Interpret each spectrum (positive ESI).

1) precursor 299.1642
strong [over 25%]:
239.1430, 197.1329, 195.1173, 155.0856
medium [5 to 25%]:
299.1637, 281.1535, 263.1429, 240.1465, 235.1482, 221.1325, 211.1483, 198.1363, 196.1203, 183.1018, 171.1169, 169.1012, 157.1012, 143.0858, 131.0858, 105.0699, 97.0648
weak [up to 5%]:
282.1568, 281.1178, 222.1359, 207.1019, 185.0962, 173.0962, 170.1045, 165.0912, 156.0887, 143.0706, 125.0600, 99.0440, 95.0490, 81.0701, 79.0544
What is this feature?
The ion is C19H23O3+. Confidence 1.00. Observed at 3.0 min.
Assigned peaks: 299.1637 = C19H23O3+ precursor; 281.1535 = C19H21O2+; 263.1429 = C19H19O+; 239.1430 = C17H19O+; 235.1482 = C18H19+; 221.1325 = C17H17+; 211.1483 = C16H19+; 207.1019 = C12H15O3+; 197.1329 = C15H17+; 195.1173 = C15H15+; 183.1018 = C10H15O3+; 171.1169 = C13H15+; 169.1012 = C13H13+; 165.0912 = C10H13O2+; 157.1012 = C12H13+; 155.0856 = C12H11+; 143.0858 = C11H11+; 131.0858 = C10H11+; 105.0699 = C8H9+; 97.0648 = C6H9O+

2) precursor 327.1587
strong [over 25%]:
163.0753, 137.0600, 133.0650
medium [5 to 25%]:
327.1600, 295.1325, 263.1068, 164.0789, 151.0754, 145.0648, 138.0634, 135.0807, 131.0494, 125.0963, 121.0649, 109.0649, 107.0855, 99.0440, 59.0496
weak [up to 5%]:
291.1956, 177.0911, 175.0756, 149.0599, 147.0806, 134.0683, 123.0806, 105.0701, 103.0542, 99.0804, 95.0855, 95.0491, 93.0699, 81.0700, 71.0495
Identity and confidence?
The ion is C20H23O4+. Confidence 1.00. Observed at 3.2 min.
Assigned peaks: 327.1600 = C20H23O4+ precursor; 295.1325 = C19H19O3+; 263.1068 = C18H15O2+; 175.0756 = C11H11O2+; 163.0753 = C10H11O2+; 151.0754 = C9H11O2+; 147.0806 = C10H11O+; 145.0648 = C10H9O+; 137.0600 = C8H9O2+; 135.0807 = C9H11O+; 133.0650 = C9H9O+; 131.0494 = C9H7O+; 125.0963 = C8H13O+; 123.0806 = C8H11O+; 121.0649 = C8H9O+; 109.0649 = C7H9O+; 107.0855 = C8H11+; 105.0701 = C8H9+; 103.0542 = C8H7+; 99.0440 = C5H7O2+; 93.0699 = C7H9+; 81.0700 = C6H9+; 59.0496 = C3H7O+

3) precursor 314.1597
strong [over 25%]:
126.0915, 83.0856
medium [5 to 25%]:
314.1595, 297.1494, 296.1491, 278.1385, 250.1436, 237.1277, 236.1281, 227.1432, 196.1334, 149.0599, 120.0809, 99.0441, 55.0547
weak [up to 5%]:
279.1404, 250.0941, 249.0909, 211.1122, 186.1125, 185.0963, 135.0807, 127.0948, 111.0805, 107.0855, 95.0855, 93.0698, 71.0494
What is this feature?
The ion is C15H24NO6+. Likely class: Carboxylic acids and derivatives. Confidence 0.97. Observed at 3.1 min.
Assigned peaks: 314.1595 = C15H24NO6+ precursor; 296.1491 = C15H22NO5+; 278.1385 = C15H20NO4+; 250.1436 = C14H20NO3+; 236.1281 = C13H18NO3+; 196.1334 = C11H18NO2+; 149.0599 = C9H9O2+; 126.0915 = C7H12NO+; 120.0809 = C8H10N+; 99.0441 = C5H7O2+; 95.0855 = C7H11+; 83.0856 = C6H11+; 71.0494 = C4H7O+; 55.0547 = C4H7+

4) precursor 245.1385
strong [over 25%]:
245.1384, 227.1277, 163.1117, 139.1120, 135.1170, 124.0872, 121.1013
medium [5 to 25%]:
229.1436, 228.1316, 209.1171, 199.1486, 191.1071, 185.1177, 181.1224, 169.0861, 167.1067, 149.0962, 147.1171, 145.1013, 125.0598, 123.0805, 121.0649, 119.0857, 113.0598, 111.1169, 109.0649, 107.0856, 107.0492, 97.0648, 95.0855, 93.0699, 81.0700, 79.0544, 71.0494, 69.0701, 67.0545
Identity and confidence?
Ion C12H21O5+, likely [M+H]+ of C12H20O5; structure open. Confidence 0.91. Observed at 3.1 min.
Assigned peaks: 245.1384 = C12H21O5+ precursor; 227.1277 = C12H19O4+; 209.1171 = C12H17O3+; 191.1071 = C12H15O2+; 185.1177 = C10H17O3+; 181.1224 = C11H17O2+; 169.0861 = C9H13O3+; 167.1067 = C10H15O2+; 163.1117 = C11H15O+; 149.0962 = C10H13O+; 147.1171 = C11H15+; 145.1013 = C11H13+; 139.1120 = C9H15O+; 135.1170 = C10H15+; 125.0598 = C7H9O2+; 123.0805 = C8H11O+; 121.1013 = C9H13+; 121.0649 = C8H9O+; 119.0857 = C9H11+; 113.0598 = C6H9O2+; 111.1169 = C8H15+; 109.0649 = C7H9O+; 107.0856 = C8H11+; 107.0492 = C7H7O+; 97.0648 = C6H9O+; 95.0855 = C7H11+; 93.0699 = C7H9+; 81.0700 = C6H9+; 79.0544 = C6H7+; 71.0494 = C4H7O+; 69.0701 = C5H9+; 67.0545 = C5H7+
Candidates for C12H20O5 [M+H]+, with the chance of each: Pandangolide 1a, CC1CCCCCC(O)C(=O)C(O)CC(=O)O1 (0.09); 6-[5-(carboxymethyl)oxolan-2-yl]hexanoic acid, O=C(O)CCCCCC1CCC(CC(=O)O)O1 (0.05); O=C(O)CCCCCCCC1OC(=O)CC1O (0.03); none of these (0.83)

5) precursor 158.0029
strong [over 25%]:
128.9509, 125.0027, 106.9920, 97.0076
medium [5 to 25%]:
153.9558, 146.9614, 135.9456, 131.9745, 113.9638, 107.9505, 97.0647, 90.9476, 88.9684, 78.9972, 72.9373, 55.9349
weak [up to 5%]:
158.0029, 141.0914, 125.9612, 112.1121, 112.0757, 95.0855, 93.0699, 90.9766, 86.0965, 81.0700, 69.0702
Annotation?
No annotation. Observed at 3.1 min.

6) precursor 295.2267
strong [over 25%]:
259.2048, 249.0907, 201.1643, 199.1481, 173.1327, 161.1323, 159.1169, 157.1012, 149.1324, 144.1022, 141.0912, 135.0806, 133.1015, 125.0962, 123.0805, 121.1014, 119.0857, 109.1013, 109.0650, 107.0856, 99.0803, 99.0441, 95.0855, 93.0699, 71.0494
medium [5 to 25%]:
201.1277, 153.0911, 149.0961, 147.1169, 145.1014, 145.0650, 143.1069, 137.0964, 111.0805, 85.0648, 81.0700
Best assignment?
Ion C18H31O3+, likely [M+H]+ of C18H30O3; structure open. Confidence 0.92. Observed at 3.1 min.
Assigned peaks: 259.2048 = C18H27O+; 201.1643 = C15H21+; 199.1481 = C15H19+; 161.1323 = C12H17+; 159.1169 = C12H15+; 157.1012 = C12H13+; 153.0911 = C9H13O2+; 149.1324 = C11H17+; 149.0961 = C10H13O+; 147.1169 = C11H15+; 145.1014 = C11H13+; 145.0650 = C10H9O+; 143.1069 = C8H15O2+; 141.0912 = C8H13O2+; 137.0964 = C9H13O+; 135.0806 = C9H11O+; 133.1015 = C10H13+; 125.0962 = C8H13O+; 123.0805 = C8H11O+; 121.1014 = C9H13+; 119.0857 = C9H11+; 111.0805 = C7H11O+; 109.1013 = C8H13+; 109.0650 = C7H9O+; 107.0856 = C8H11+; 99.0803 = C6H11O+; 99.0441 = C5H7O2+; 95.0855 = C7H11+; 93.0699 = C7H9+; 85.0648 = C5H9O+; 81.0700 = C6H9+; 71.0494 = C4H7O+

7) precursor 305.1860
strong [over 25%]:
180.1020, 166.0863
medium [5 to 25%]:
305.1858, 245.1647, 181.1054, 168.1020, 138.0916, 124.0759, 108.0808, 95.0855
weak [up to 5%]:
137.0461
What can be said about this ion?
The ion is C17H25N2O3+. Confidence 0.98. Observed at 3.2 min.
Assigned peaks: 305.1858 = C17H25N2O3+ precursor; 245.1647 = C15H21N2O+; 180.1020 = C10H14NO2+; 168.1020 = C9H14NO2+; 166.0863 = C9H12NO2+; 138.0916 = C8H12NO+; 124.0759 = C7H10NO+; 108.0808 = C7H10N+; 95.0855 = C7H11+

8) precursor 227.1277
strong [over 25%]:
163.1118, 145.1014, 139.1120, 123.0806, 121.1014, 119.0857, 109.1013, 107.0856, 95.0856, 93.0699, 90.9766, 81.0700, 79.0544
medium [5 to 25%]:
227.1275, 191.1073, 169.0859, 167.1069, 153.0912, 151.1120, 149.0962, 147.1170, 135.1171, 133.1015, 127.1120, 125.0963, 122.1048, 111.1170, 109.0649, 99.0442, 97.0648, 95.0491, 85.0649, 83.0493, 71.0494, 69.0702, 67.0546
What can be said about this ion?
The ion is C12H19O4+. Confidence 1.00. Observed at 3.1 min.
Assigned peaks: 227.1275 = C12H19O4+ precursor; 191.1073 = C12H15O2+; 169.0859 = C9H13O3+; 167.1069 = C10H15O2+; 163.1118 = C11H15O+; 153.0912 = C9H13O2+; 151.1120 = C10H15O+; 149.0962 = C10H13O+; 147.1170 = C11H15+; 145.1014 = C11H13+; 139.1120 = C9H15O+; 135.1171 = C10H15+; 133.1015 = C10H13+; 127.1120 = C8H15O+; 125.0963 = C8H13O+; 123.0806 = C8H11O+; 121.1014 = C9H13+; 119.0857 = C9H11+; 111.1170 = C8H15+; 109.1013 = C8H13+; 109.0649 = C7H9O+; 107.0856 = C8H11+; 99.0442 = C5H7O2+; 97.0648 = C6H9O+; 95.0856 = C7H11+; 95.0491 = C6H7O+; 93.0699 = C7H9+; 85.0649 = C5H9O+; 83.0493 = C5H7O+; 81.0700 = C6H9+; 79.0544 = C6H7+; 71.0494 = C4H7O+; 69.0702 = C5H9+; 67.0546 = C5H7+

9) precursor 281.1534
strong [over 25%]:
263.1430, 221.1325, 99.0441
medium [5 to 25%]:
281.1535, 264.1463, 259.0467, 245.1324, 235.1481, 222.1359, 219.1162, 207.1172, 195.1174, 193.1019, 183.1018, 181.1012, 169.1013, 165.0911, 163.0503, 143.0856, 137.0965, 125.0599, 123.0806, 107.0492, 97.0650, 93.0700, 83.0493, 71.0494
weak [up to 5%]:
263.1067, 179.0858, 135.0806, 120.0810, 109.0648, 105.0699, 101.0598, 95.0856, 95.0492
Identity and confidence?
The ion is C19H21O2+. Confidence 1.00. Observed at 3.1 min.
Assigned peaks: 281.1535 = C19H21O2+ precursor; 263.1430 = C19H19O+; 245.1324 = C19H17+; 235.1481 = C18H19+; 221.1325 = C17H17+; 219.1162 = C17H15+; 207.1172 = C16H15+; 195.1174 = C15H15+; 193.1019 = C15H13+; 181.1012 = C14H13+; 179.0858 = C14H11+; 169.1013 = C13H13+; 165.0911 = C10H13O2+; 143.0856 = C11H11+; 137.0965 = C9H13O+; 135.0806 = C9H11O+; 125.0599 = C7H9O2+; 123.0806 = C8H11O+; 109.0648 = C7H9O+; 107.0492 = C7H7O+; 105.0699 = C8H9+; 101.0598 = C5H9O2+; 99.0441 = C5H7O2+; 97.0650 = C6H9O+; 95.0856 = C7H11+; 95.0492 = C6H7O+; 93.0700 = C7H9+; 83.0493 = C5H7O+; 71.0494 = C4H7O+

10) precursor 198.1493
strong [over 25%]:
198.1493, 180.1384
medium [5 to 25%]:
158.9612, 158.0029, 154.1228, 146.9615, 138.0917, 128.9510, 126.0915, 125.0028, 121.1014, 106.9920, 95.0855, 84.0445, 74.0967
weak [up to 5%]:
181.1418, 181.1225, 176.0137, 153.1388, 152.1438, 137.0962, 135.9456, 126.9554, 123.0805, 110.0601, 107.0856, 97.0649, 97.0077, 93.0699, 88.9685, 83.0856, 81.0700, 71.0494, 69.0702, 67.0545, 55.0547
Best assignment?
The ion is C11H20NO2+. Another ion of the same compound would help confirm this. Confidence 0.94. Observed at 3.1 min.
Assigned peaks: 198.1493 = C11H20NO2+ precursor; 181.1225 = C11H17O2+; 180.1384 = C11H18NO+; 154.1228 = C9H16NO+; 152.1438 = C10H18N+; 138.0917 = C8H12NO+; 137.0962 = C9H13O+; 126.0915 = C7H12NO+; 123.0805 = C8H11O+; 121.1014 = C9H13+; 110.0601 = C6H8NO+; 107.0856 = C8H11+; 97.0649 = C6H9O+; 95.0855 = C7H11+; 93.0699 = C7H9+; 84.0445 = C4H6NO+; 83.0856 = C6H11+; 81.0700 = C6H9+; 74.0967 = C4H12N+; 71.0494 = C4H7O+; 69.0702 = C5H9+; 67.0545 = C5H7+; 55.0547 = C4H7+

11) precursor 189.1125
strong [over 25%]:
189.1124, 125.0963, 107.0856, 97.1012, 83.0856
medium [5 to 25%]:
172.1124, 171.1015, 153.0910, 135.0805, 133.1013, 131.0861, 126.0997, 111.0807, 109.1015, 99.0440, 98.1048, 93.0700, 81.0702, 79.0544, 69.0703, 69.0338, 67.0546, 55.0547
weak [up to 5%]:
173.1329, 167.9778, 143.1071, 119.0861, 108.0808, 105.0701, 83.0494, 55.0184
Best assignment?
Neutral formula C9H16O4 ([M+H]+); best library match Azelaic acid, SMILES O=C(O)CCCCCCCC(=O)O. Observed at 3.1 min.
Assigned peaks: 189.1124 = C9H17O4+ precursor; 171.1015 = C9H15O3+; 153.0910 = C9H13O2+; 143.1071 = C8H15O2+; 135.0805 = C9H11O+; 125.0963 = C8H13O+; 111.0807 = C7H11O+; 109.1015 = C8H13+; 107.0856 = C8H11+; 97.1012 = C7H13+; 93.0700 = C7H9+; 83.0856 = C6H11+; 83.0494 = C5H7O+; 81.0702 = C6H9+; 79.0544 = C6H7+; 69.0703 = C5H9+; 69.0338 = C4H5O+; 67.0546 = C5H7+; 55.0547 = C4H7+; 55.0184 = C3H3O+

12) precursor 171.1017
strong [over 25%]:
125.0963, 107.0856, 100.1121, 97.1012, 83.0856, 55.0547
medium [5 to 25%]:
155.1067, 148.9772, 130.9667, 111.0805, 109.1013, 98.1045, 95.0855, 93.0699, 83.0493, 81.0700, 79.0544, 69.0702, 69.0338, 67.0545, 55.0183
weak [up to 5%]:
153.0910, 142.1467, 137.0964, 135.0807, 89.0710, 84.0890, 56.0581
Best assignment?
The ion is C9H15O3+. Likely class: Lactones. Confidence 1.00. Observed at 3.0 min.
Assigned peaks: 125.0963 = C8H13O+; 111.0805 = C7H11O+; 109.1013 = C8H13+; 107.0856 = C8H11+; 97.1012 = C7H13+; 95.0855 = C7H11+; 93.0699 = C7H9+; 83.0856 = C6H11+; 83.0493 = C5H7O+; 81.0700 = C6H9+; 79.0544 = C6H7+; 69.0702 = C5H9+; 69.0338 = C4H5O+; 67.0545 = C5H7+; 55.0547 = C4H7+; 55.0183 = C3H3O+
